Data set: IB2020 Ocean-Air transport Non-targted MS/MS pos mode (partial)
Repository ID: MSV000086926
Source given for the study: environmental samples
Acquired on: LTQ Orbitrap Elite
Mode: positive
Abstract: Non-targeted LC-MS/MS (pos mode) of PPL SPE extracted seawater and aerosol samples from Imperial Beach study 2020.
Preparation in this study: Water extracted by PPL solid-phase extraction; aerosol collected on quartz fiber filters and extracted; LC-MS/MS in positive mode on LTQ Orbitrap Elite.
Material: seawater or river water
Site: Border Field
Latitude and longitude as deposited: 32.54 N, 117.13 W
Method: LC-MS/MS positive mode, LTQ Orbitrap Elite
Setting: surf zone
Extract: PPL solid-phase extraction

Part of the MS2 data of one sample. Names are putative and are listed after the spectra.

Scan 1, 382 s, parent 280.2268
58.065;5,
98.096;115 C6H12N+ (C11H18O2 lost),
116.107;269 C6H14NO+ (C11H16O lost),
205.158;16 C14H21O+ (C3H9NO lost),
248.128;5,
262.216;75 C17H28NO+ (H2O lost),
280.226;999 precursor
Scan 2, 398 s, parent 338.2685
98.096;7 C6H12N+,
116.106;19 C6H14NO+,
156.138;35 C9H18NO+ (C11H18O2 lost),
174.148;137 C9H20NO2+ (C11H16O lost),
205.158;11 C14H21O+ (C6H15NO2 lost),
250.145;7,
278.141;8,
280.226;14 C17H30NO2+ (C3H6O lost),
306.134;17,
306.169;8,
320.153;7,
320.186;7,
320.257;134 C20H34NO2+ (H2O lost),
338.268;999 precursor
Scan 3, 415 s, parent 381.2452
95.085;38 C7H11+,
121.064;39 C8H9O+,
121.101;74 C9H13+,
133.101;47 C10H13+,
139.111;57 C9H15O+,
147.080;36 C10H11O+,
161.132;43 C12H17+,
177.127;163 C12H17O+,
187.148;38 C14H19+ (C8H18O3S lost),
191.143;37 C13H19O+ (C9H18O2S lost),
197.154;46,
205.158;75 C14H21O+ (C8H16O2S lost),
315.231;73 C21H31O2+ (CH6OS lost),
381.245;999 precursor
Scan 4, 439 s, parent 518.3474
199.110;6 C14H15O+,
414.186;7,
474.212;7,
482.324;37 C30H44NO4+ (2 H2O lost),
486.332;6,
500.336;149 C30H46NO5+ (H2O lost),
518.346;999 precursor
Scan 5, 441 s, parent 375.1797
255.137;57 C17H19O2+ (C4H8O4 lost),
269.116;47 C17H17O3+ (C4H10O3 lost),
269.153;53 C18H21O2+ (C3H6O4 lost),
283.133;56,
297.147;91 C19H21O3+ (C2H6O3 lost),
301.143;66 C18H21O4+ (C3H6O2 lost),
315.123;67,
315.158;119 C19H23O4+ (C2H4O2 lost),
325.142;50 C20H21O4+ (CH6O2 lost),
329.173;71 C20H25O4+ (CH2O2 lost),
343.153;94 C20H23O5+ (CH4O lost),
357.168;97 C21H25O5+ (H2O lost),
357.204;50,
375.177;999 precursor
Scan 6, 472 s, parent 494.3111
84.044;28,
116.070;188 C5H10NO2+,
142.085;30,
143.069;21,
156.102;79 C8H14NO2+,
212.236;23,
248.164;133 C15H22NO2+,
347.220;34,
361.235;35,
444.269;39,
462.281;37,
476.300;999 C27H42NO6+ (H2O lost),
479.998;27,
494.309;748 precursor
Scan 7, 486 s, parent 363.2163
101.059;34 C5H9O2+,
129.054;429 C6H9O3+,
159.116;51 C12H15+,
210.112;33,
211.115;36,
215.106;54 C14H15O2+ (C7H16O3 lost),
271.169;77 C18H23O2+ (C3H8O3 lost),
275.127;96 C16H19O4+ (C5H12O lost),
289.142;58 C17H21O4+ (C4H10O lost),
307.153;52 C17H23O5+ (C4H8 lost),
313.179;43 C20H25O3+ (CH6O2 lost),
331.189;268 C20H27O4+ (CH4O lost),
345.204;111 C21H29O4+ (H2O lost),
363.216;999 precursor
Scan 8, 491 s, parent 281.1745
57.033;29,
109.101;25,
117.054;999 C5H9O3+ (C11H16O lost),
137.059;43 C8H9O2+ (C8H16O2 lost),
151.075;24,
165.127;41 C11H17O+ (C5H8O3 lost),
179.142;982 C12H19O+ (C4H6O3 lost),
189.127;23,
207.137;191 C13H19O2+ (C3H6O2 lost),
221.116;36,
221.134;34,
253.122;42,
253.158;30,
281.174;787 precursor

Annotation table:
1 (280.2268): Ion C17H30NO2+, likely [M+H]+ of C17H29NO2; structure open. Likely class: Benzene and substituted derivatives. Estimated probability 0.99.
2 (338.2685): Ion C20H36NO3+, likely [M+H]+ of C20H35NO3; structure open. Estimated probability 0.95.
3 (381.2452): The ion is best explained as C22H37O3S+.
4 (518.3474): Ion formula probably C30H48NO6+. Estimated probability 0.87.
5 (375.1797): The ion is C21H27O6+. Estimated probability 1.00.
6 (494.3111): The ion is C27H44NO7+.
7 (363.2163): The ion is C21H31O5+. Estimated probability 0.99.
8 (281.1745): The ion is C16H25O4+. Estimated probability 0.97.
